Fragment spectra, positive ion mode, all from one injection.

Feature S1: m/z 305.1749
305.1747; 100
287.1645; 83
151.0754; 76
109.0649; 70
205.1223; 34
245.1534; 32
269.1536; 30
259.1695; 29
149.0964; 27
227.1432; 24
Composition C18H25O4+; not identified further. tR 8.3 min.
Peaks:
109.0649: C7H9O+ (C11H16O3 lost)
149.0964: C10H13O+ (C8H12O3 lost)
151.0754: C9H11O2+ (C9H14O2 lost)
205.1223: C13H17O2+ (C5H8O2 lost)
227.1432: C16H19O+ (C2H6O3 lost)
245.1534: C16H21O2+ (C2H4O2 lost)
259.1695: C17H23O2+ (CH2O2 lost)
269.1536: C18H21O2+ (2 H2O lost)
287.1645: C18H23O3+ (H2O lost)
305.1747: C18H25O4+ precursor

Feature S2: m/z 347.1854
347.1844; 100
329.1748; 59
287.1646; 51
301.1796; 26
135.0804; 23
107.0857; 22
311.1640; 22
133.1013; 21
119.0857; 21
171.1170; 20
Composition C20H27O5+; not identified further. tR 8.3 min.
Peaks:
107.0857: C8H11+
119.0857: C9H11+
135.0804: C9H11O+
171.1170: C13H15+ (C7H12O5 lost)
287.1646: C18H23O3+ (C2H4O2 lost)
301.1796: C19H25O3+ (CH2O2 lost)
311.1640: C20H23O3+ (2 H2O lost)
329.1748: C20H25O4+ (H2O lost)
347.1844: C20H27O5+ precursor

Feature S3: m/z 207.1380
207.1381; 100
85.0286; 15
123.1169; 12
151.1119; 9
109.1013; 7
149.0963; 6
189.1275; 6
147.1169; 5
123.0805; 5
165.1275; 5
Composition C13H19O2+; not identified further. tR 8.3 min.
Peaks:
85.0286: C4H5O2+ (C9H14 lost)
109.1013: C8H13+ (C5H6O2 lost)
123.0805: C8H11O+ (C5H8O lost)
123.1169: C9H15+ (C4H4O2 lost)
147.1169: C11H15+ (C2H4O2 lost)
149.0963: C10H13O+ (C3H6O lost)
151.1119: C10H15O+ (C3H4O lost)
165.1275: C11H17O+ (C2H2O lost)
189.1275: C13H17O+ (H2O lost)
207.1381: C13H19O2+ precursor

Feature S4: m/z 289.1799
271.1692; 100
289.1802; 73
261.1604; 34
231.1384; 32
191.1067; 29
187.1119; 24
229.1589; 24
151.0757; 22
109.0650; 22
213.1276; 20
Composition C18H25O3+; not identified further. tR 8.3 min.
Peaks:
109.0650: C7H9O+ (C11H16O2 lost)
151.0757: C9H11O2+ (C9H14O lost)
187.1119: C13H15O+ (C5H10O2 lost)
191.1067: C12H15O2+ (C6H10O lost)
213.1276: C15H17O+ (C3H8O2 lost)
229.1589: C16H21O+ (C2H4O2 lost)
231.1384: C15H19O2+ (C3H6O lost)
271.1692: C18H23O2+ (H2O lost)
289.1802: C18H25O3+ precursor

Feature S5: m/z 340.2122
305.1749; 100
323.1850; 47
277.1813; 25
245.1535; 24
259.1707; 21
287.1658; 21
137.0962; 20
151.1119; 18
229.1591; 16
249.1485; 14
Ion C18H30NO5+, likely [M+NH4]+ of C18H26O5; structure open. tR 8.3 min.
Peaks:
137.0962: C9H13O+
151.1119: C10H15O+ (C8H15NO4 lost)
229.1591: C16H21O+ (C2H9NO4 lost)
245.1535: C16H21O2+ (C2H9NO3 lost)
249.1485: C15H21O3+ (C3H9NO2 lost)
305.1749: C18H25O4+ (H2O + NH3 lost)
323.1850: C18H27O5+ (NH3 lost)

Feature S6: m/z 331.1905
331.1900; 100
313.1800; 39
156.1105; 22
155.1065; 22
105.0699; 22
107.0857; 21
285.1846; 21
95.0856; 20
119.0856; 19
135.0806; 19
Composition C20H27O4+; not identified further. tR 8.3 min.
Peaks:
95.0856: C7H11+
105.0699: C8H9+
107.0857: C8H11+
119.0856: C9H11+
135.0806: C9H11O+ (C11H16O3 lost)
155.1065: C9H15O2+ (C11H12O2 lost)
285.1846: C19H25O2+ (CH2O2 lost)
313.1800: C20H25O3+ (H2O lost)
331.1900: C20H27O4+ precursor

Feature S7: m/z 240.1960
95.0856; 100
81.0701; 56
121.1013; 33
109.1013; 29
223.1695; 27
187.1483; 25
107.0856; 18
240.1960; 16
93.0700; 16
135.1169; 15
Composition C14H26NO2+; not identified further. tR 8.4 min.
Peaks:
81.0701: C6H9+ (C8H17NO2 lost)
93.0700: C7H9+ (C7H17NO2 lost)
95.0856: C7H11+ (C7H15NO2 lost)
107.0856: C8H11+ (C6H15NO2 lost)
109.1013: C8H13+ (C6H13NO2 lost)
135.1169: C10H15+ (C4H11NO2 lost)
187.1483: C14H19+ (2 H2O + NH3 lost)
223.1695: C14H23O2+ (NH3 lost)
240.1960: C14H26NO2+ precursor

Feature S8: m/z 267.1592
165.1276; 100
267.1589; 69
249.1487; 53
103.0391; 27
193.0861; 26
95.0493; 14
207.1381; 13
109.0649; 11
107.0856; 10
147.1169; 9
Composition C15H23O4+; not identified further. tR 8.4 min.
Peaks:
95.0493: C6H7O+ (C9H16O3 lost)
103.0391: C4H7O3+ (C11H16O lost)
107.0856: C8H11+ (C7H12O4 lost)
109.0649: C7H9O+ (C8H14O3 lost)
147.1169: C11H15+ (C4H8O4 lost)
165.1276: C11H17O+ (C4H6O3 lost)
193.0861: C11H13O3+ (C4H10O lost)
207.1381: C13H19O2+ (C2H4O2 lost)
249.1487: C15H21O3+ (H2O lost)
267.1589: C15H23O4+ precursor

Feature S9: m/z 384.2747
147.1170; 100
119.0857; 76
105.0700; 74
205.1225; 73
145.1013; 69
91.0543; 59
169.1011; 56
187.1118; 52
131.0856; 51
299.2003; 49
Composition C21H38NO5+; not identified further. tR 8.5 min.
Peaks:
91.0543: C7H7+
105.0700: C8H9+
119.0857: C9H11+
131.0856: C10H11+
147.1170: C11H15+
169.1011: C13H13+
187.1118: C13H15O+ (C8H23NO4 lost)
205.1225: C13H17O2+ (C8H21NO3 lost)
299.2003: C20H27O2+ (CH11NO3 lost)

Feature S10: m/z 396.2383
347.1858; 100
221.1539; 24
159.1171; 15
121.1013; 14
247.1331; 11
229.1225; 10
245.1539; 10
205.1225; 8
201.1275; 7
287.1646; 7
Ion C21H34NO6+, likely [M+NH4]+ of C21H30O6; structure open. tR 8.5 min.
Peaks:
159.1171: C12H15+
201.1275: C14H17O+ (C7H17NO5 lost)
205.1225: C13H17O2+ (C8H17NO4 lost)
221.1539: C14H21O2+ (C7H13NO4 lost)
245.1539: C16H21O2+ (C5H13NO4 lost)
247.1331: C15H19O3+ (C6H15NO3 lost)
287.1646: C18H23O3+ (C3H11NO3 lost)
347.1858: C20H27O5+ (CH7NO lost)

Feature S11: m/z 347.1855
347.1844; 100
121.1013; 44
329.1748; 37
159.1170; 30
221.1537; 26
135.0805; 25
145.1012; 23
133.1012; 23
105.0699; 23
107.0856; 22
Composition C20H27O5+; not identified further. tR 8.5 min.
Peaks:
105.0699: C8H9+
107.0856: C8H11+
135.0805: C9H11O+
159.1170: C12H15+ (C8H12O5 lost)
221.1537: C14H21O2+ (C6H6O3 lost)
329.1748: C20H25O4+ (H2O lost)
347.1844: C20H27O5+ precursor

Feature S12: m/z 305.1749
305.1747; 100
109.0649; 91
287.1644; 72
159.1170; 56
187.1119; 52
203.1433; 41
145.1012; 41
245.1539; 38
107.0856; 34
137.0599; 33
Composition C18H25O4+; not identified further. tR 8.5 min.
Peaks:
107.0856: C8H11+ (C10H14O4 lost)
109.0649: C7H9O+ (C11H16O3 lost)
137.0599: C8H9O2+ (C10H16O2 lost)
159.1170: C12H15+ (C6H10O4 lost)
187.1119: C13H15O+ (C5H10O3 lost)
203.1433: C14H19O+ (C4H6O3 lost)
245.1539: C16H21O2+ (C2H4O2 lost)
287.1644: C18H23O3+ (H2O lost)
305.1747: C18H25O4+ precursor

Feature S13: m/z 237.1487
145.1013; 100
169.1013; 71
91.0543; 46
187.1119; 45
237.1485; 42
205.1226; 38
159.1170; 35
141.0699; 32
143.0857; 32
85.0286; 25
Composition C14H21O3+; not identified further. tR 8.5 min.
Peaks:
85.0286: C4H5O2+ (C10H16O lost)
91.0543: C7H7+ (C7H14O3 lost)
141.0699: C11H9+ (C3H12O3 lost)
143.0857: C11H11+ (C3H10O3 lost)
159.1170: C12H15+ (C2H6O3 lost)
169.1013: C13H13+ (CH8O3 lost)
187.1119: C13H15O+ (CH6O2 lost)
205.1226: C13H17O2+ (CH4O lost)
237.1485: C14H21O3+ precursor

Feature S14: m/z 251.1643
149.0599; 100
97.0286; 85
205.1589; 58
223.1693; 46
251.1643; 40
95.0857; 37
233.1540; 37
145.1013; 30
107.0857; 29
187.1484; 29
Ion C15H23O3+, likely [M+H]+ of C15H22O3; structure open. tR 8.5 min.
Peaks:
95.0857: C7H11+ (C8H12O3 lost)
97.0286: C5H5O2+ (C10H18O lost)
107.0857: C8H11+ (C7H12O3 lost)
149.0599: C9H9O2+ (C6H14O lost)
187.1484: C14H19+ (CH2O2 + H2O lost)
205.1589: C14H21O+ (CH2O2 lost)
223.1693: C14H23O2+ (CO lost)
233.1540: C15H21O2+ (H2O lost)
251.1643: C15H23O3+ precursor

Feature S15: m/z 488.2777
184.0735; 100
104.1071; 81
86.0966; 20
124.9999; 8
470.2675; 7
Lipid: LPC 16:4 (C24H42NO7P, [M+H]+). tR 8.5 min.
Peaks:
86.0966: C5H12N+
104.1071: C5H14NO+
124.9999: C2H6O4P+
184.0735: C5H15NO4P+
470.2675: C24H41NO6P+ (H2O lost)

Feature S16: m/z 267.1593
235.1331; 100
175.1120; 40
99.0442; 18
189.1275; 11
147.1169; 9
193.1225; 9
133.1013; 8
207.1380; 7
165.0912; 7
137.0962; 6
Ion C15H23O4+, likely [M+H]+ of C15H22O4; structure open. tR 8.5 min.
Peaks:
99.0442: C5H7O2+ (C10H16O2 lost)
137.0962: C9H13O+ (C6H10O3 lost)
147.1169: C11H15+ (C4H8O4 lost)
165.0912: C10H13O2+ (C5H10O2 lost)
175.1120: C12H15O+ (C3H8O3 lost)
189.1275: C13H17O+ (C2H6O3 lost)
193.1225: C12H17O2+ (C3H6O2 lost)
207.1380: C13H19O2+ (C2H4O2 lost)
235.1331: C14H19O3+ (CH4O lost)

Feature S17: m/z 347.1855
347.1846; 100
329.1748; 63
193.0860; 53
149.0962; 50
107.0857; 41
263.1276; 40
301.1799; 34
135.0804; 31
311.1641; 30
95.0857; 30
Composition C20H27O5+; not identified further. tR 8.6 min.
Peaks:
95.0857: C7H11+
107.0857: C8H11+
135.0804: C9H11O+
149.0962: C10H13O+ (C10H14O4 lost)
193.0860: C11H13O3+ (C9H14O2 lost)
263.1276: C15H19O4+ (C5H8O lost)
301.1799: C19H25O3+ (CH2O2 lost)
311.1641: C20H23O3+ (2 H2O lost)
329.1748: C20H25O4+ (H2O lost)
347.1846: C20H27O5+ precursor

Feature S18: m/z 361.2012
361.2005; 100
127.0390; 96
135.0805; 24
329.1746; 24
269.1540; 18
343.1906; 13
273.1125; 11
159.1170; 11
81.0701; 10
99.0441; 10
Ion C21H29O5+, likely [M+H]+ of C21H28O5; structure open. tR 8.6 min.
Peaks:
81.0701: C6H9+
99.0441: C5H7O2+
127.0390: C6H7O3+
135.0805: C9H11O+
159.1170: C12H15+
269.1540: C18H21O2+ (C3H8O3 lost)
273.1125: C16H17O4+ (C5H12O lost)
329.1746: C20H25O4+ (CH4O lost)
343.1906: C21H27O4+ (H2O lost)
361.2005: C21H29O5+ precursor

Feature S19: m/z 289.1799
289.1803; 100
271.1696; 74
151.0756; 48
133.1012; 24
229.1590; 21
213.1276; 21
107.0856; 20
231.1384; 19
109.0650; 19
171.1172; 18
Composition C18H25O3+; not identified further. tR 8.6 min.
Peaks:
107.0856: C8H11+ (C10H14O3 lost)
109.0650: C7H9O+ (C11H16O2 lost)
151.0756: C9H11O2+ (C9H14O lost)
171.1172: C13H15+ (C5H10O3 lost)
213.1276: C15H17O+ (C3H8O2 lost)
229.1590: C16H21O+ (C2H4O2 lost)
231.1384: C15H19O2+ (C3H6O lost)
271.1696: C18H23O2+ (H2O lost)
289.1803: C18H25O3+ precursor

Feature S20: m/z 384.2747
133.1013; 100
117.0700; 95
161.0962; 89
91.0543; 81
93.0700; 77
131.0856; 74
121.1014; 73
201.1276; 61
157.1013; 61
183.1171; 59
Composition C21H38NO5+; not identified further. tR 8.6 min.
Peaks:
91.0543: C7H7+
93.0700: C7H9+
117.0700: C9H9+
131.0856: C10H11+
157.1013: C12H13+
161.0962: C11H13O+
183.1171: C14H15+
201.1276: C14H17O+ (C7H21NO4 lost)

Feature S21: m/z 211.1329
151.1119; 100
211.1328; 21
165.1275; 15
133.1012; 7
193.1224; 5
Ion C12H19O3+, likely [M+H]+ of C12H18O3; structure open. tR 8.7 min.
Peaks:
151.1119: C10H15O+ (C2H4O2 lost)
165.1275: C11H17O+ (CH2O2 lost)
193.1224: C12H17O2+ (H2O lost)
211.1328: C12H19O3+ precursor
Candidates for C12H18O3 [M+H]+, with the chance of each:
Jasmonic acid, CCC=CCC1C(=O)CCC1CC(=O)O 21%
CCCc1oc(CCC(=O)O)c(C)c1C (in silico) 9%
not listed 70%

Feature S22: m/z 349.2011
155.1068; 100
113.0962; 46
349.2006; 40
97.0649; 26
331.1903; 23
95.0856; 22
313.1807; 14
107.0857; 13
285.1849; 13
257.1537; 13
Composition C20H29O5+; not identified further. tR 8.7 min.
Peaks:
95.0856: C7H11+
97.0649: C6H9O+
107.0857: C8H11+
113.0962: C7H13O+
155.1068: C9H15O2+ (C11H14O3 lost)
257.1537: C17H21O2+ (C3H8O3 lost)
285.1849: C19H25O2+ (CH2O2 + H2O lost)
313.1807: C20H25O3+ (2 H2O lost)
331.1903: C20H27O4+ (H2O lost)
349.2006: C20H29O5+ precursor

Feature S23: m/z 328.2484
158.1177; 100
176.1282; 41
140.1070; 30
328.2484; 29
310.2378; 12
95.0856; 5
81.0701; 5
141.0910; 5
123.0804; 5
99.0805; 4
[M+H]+ of C18H33NO4; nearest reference CC(C)CC1NC(=O)CCCCCCCC(C)OC(=O)CC1O, or a close isomer. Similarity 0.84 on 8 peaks. tR 8.8 min.
Peaks:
123.0804: C8H11O+
140.1070: C8H14NO+ (C10H20O3 lost)
158.1177: C8H16NO2+ (C10H18O2 lost)
176.1282: C8H18NO3+ (C10H16O lost)
310.2378: C18H32NO3+ (H2O lost)
328.2484: C18H34NO4+ precursor

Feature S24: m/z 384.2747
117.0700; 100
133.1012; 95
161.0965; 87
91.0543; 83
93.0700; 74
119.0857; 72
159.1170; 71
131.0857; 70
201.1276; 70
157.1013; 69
Composition C21H38NO5+; not identified further. tR 8.9 min.
Peaks:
91.0543: C7H7+
93.0700: C7H9+
117.0700: C9H9+
119.0857: C9H11+
131.0857: C10H11+
157.1013: C12H13+
159.1170: C12H15+
161.0965: C11H13O+
201.1276: C14H17O+ (C7H21NO4 lost)

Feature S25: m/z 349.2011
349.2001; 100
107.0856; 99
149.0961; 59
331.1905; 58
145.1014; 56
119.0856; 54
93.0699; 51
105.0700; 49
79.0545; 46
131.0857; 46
Composition C20H29O5+; not identified further. tR 8.9 min.
Peaks:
79.0545: C6H7+
93.0699: C7H9+
105.0700: C8H9+
107.0856: C8H11+
119.0856: C9H11+
131.0857: C10H11+
149.0961: C10H13O+
331.1905: C20H27O4+ (H2O lost)
349.2001: C20H29O5+ precursor

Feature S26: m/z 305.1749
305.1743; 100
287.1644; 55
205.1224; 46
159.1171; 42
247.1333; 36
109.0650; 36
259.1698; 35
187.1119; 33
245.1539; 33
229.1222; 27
Composition C18H25O4+; not identified further. tR 8.9 min.
Peaks:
109.0650: C7H9O+ (C11H16O3 lost)
159.1171: C12H15+ (C6H10O4 lost)
187.1119: C13H15O+ (C5H10O3 lost)
205.1224: C13H17O2+ (C5H8O2 lost)
229.1222: C15H17O2+ (C3H8O2 lost)
245.1539: C16H21O2+ (C2H4O2 lost)
247.1333: C15H19O3+ (C3H6O lost)
259.1698: C17H23O2+ (CH2O2 lost)
287.1644: C18H23O3+ (H2O lost)
305.1743: C18H25O4+ precursor

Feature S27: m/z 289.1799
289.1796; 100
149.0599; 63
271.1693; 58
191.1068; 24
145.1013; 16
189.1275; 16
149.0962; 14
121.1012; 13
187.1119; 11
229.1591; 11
Composition C18H25O3+; not identified further. tR 8.9 min.
Peaks:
149.0599: C9H9O2+ (C9H16O lost)
149.0962: C10H13O+ (C8H12O2 lost)
187.1119: C13H15O+ (C5H10O2 lost)
189.1275: C13H17O+ (C5H8O2 lost)
191.1068: C12H15O2+ (C6H10O lost)
229.1591: C16H21O+ (C2H4O2 lost)
271.1693: C18H23O2+ (H2O lost)
289.1796: C18H25O3+ precursor

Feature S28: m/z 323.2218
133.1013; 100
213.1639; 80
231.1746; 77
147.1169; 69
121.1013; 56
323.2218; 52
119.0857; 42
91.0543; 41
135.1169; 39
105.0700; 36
Composition C19H31O4+; not identified further. tR 9.0 min.
Peaks:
91.0543: C7H7+
105.0700: C8H9+
119.0857: C9H11+
135.1169: C10H15+ (C9H16O4 lost)
147.1169: C11H15+ (C8H16O4 lost)
213.1639: C16H21+ (C3H10O4 lost)
231.1746: C16H23O+ (C3H8O3 lost)
323.2218: C19H31O4+ precursor

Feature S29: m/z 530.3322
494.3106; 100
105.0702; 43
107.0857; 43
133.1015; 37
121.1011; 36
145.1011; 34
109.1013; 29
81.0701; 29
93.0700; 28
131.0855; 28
Composition C27H48NO9+; not identified further. tR 9.0 min.
Peaks:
81.0701: C6H9+
93.0700: C7H9+
105.0702: C8H9+
107.0857: C8H11+
109.1013: C8H13+
131.0855: C10H11+
494.3106: C27H44NO7+ (2 H2O lost)

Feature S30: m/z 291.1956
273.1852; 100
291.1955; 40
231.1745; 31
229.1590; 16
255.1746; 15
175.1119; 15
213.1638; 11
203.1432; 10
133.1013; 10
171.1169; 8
Ion C18H27O3+, likely [M+H]+ of C18H26O3; structure open. tR 9.0 min.
Peaks:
171.1169: C13H15+ (C5H12O3 lost)
175.1119: C12H15O+ (C6H12O2 lost)
203.1432: C14H19O+ (C4H8O2 lost)
213.1638: C16H21+ (C2H6O3 lost)
229.1590: C16H21O+ (C2H6O2 lost)
231.1745: C16H23O+ (C2H4O2 lost)
255.1746: C18H23O+ (2 H2O lost)
273.1852: C18H25O2+ (H2O lost)
291.1955: C18H27O3+ precursor

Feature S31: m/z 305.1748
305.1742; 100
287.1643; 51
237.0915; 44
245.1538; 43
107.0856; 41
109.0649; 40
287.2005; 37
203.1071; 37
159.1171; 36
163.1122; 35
Composition C18H25O4+; not identified further. tR 9.0 min.
Peaks:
107.0856: C8H11+ (C10H14O4 lost)
109.0649: C7H9O+ (C11H16O3 lost)
159.1171: C12H15+ (C6H10O4 lost)
163.1122: C11H15O+ (C7H10O3 lost)
203.1071: C13H15O2+ (C5H10O2 lost)
245.1538: C16H21O2+ (C2H4O2 lost)
287.1643: C18H23O3+ (H2O lost)
305.1742: C18H25O4+ precursor

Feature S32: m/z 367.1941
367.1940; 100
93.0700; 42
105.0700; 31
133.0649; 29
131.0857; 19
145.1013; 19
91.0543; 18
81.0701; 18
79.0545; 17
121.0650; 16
Formula only (level 4): C20H30O4S, [M+H]+. tR 9.0 min.
Peaks:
79.0545: C6H7+
81.0701: C6H9+
91.0543: C7H7+
93.0700: C7H9+
105.0700: C8H9+
121.0650: C8H9O+
131.0857: C10H11+
133.0649: C9H9O+
367.1940: C20H31O4S+ precursor

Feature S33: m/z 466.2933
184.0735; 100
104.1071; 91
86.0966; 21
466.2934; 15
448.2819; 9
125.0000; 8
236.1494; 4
Level 3: LPC 14:1 | C22H44NO7P | [M+H]+. tR 9.0 min.
Peaks:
86.0966: C5H12N+
104.1071: C5H14NO+
125.0000: C2H6O4P+
184.0735: C5H15NO4P+
448.2819: C22H43NO6P+ (H2O lost)
466.2934: C22H45NO7P+ precursor

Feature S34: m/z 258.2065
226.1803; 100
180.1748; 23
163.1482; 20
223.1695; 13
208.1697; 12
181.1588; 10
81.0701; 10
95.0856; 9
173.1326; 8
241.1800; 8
Composition C14H28NO3+; not identified further. tR 9.0 min.
Peaks:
81.0701: C6H9+ (C8H19NO3 lost)
95.0856: C7H11+ (C7H17NO3 lost)
163.1482: C12H19+ (C2H9NO3 lost)
173.1326: C13H17+ (CH11NO3 lost)
180.1748: C12H22N+ (C2H6O3 lost)
181.1588: C12H21O+ (C2H7NO2 lost)
208.1697: C13H22NO+ (CH6O2 lost)
223.1695: C14H23O2+ (H2O + NH3 lost)
226.1803: C13H24NO2+ (CH4O lost)
241.1800: C14H25O3+ (NH3 lost)

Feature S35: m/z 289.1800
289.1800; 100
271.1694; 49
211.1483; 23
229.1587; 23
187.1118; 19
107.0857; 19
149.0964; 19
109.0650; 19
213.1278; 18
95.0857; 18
Composition C18H25O3+; not identified further. tR 9.0 min.
Peaks:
95.0857: C7H11+ (C11H14O3 lost)
107.0857: C8H11+ (C10H14O3 lost)
109.0650: C7H9O+ (C11H16O2 lost)
149.0964: C10H13O+ (C8H12O2 lost)
187.1118: C13H15O+ (C5H10O2 lost)
211.1483: C16H19+ (C2H6O3 lost)
213.1278: C15H17O+ (C3H8O2 lost)
229.1587: C16H21O+ (C2H4O2 lost)
271.1694: C18H23O2+ (H2O lost)
289.1800: C18H25O3+ precursor

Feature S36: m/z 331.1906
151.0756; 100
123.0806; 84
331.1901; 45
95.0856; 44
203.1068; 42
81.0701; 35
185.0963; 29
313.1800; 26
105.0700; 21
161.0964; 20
Composition C20H27O4+; not identified further. tR 9.1 min.
Peaks:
81.0701: C6H9+
95.0856: C7H11+
105.0700: C8H9+
123.0806: C8H11O+
151.0756: C9H11O2+ (C11H16O2 lost)
161.0964: C11H13O+ (C9H14O3 lost)
185.0963: C13H13O+ (C7H14O3 lost)
203.1068: C13H15O2+ (C7H12O2 lost)
313.1800: C20H25O3+ (H2O lost)
331.1901: C20H27O4+ precursor

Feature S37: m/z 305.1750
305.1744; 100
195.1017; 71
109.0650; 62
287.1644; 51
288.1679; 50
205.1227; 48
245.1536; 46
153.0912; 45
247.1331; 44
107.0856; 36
Composition C18H25O4+; not identified further. tR 9.1 min.
Peaks:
107.0856: C8H11+ (C10H14O4 lost)
109.0650: C7H9O+ (C11H16O3 lost)
153.0912: C9H13O2+ (C9H12O2 lost)
195.1017: C11H15O3+ (C7H10O lost)
205.1227: C13H17O2+ (C5H8O2 lost)
245.1536: C16H21O2+ (C2H4O2 lost)
247.1331: C15H19O3+ (C3H6O lost)
287.1644: C18H23O3+ (H2O lost)
305.1744: C18H25O4+ precursor

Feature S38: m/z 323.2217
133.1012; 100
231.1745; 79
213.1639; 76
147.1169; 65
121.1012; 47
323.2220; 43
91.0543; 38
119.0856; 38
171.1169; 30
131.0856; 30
Composition C19H31O4+; not identified further. tR 9.1 min.
Peaks:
91.0543: C7H7+
119.0856: C9H11+
131.0856: C10H11+ (C9H20O4 lost)
147.1169: C11H15+ (C8H16O4 lost)
171.1169: C13H15+ (C6H16O4 lost)
213.1639: C16H21+ (C3H10O4 lost)
231.1745: C16H23O+ (C3H8O3 lost)
323.2220: C19H31O4+ precursor

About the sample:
Source given for the study: Ocean Environmental Samples
Instrument: Q Exactive
Method: Q Exactive
Dataset: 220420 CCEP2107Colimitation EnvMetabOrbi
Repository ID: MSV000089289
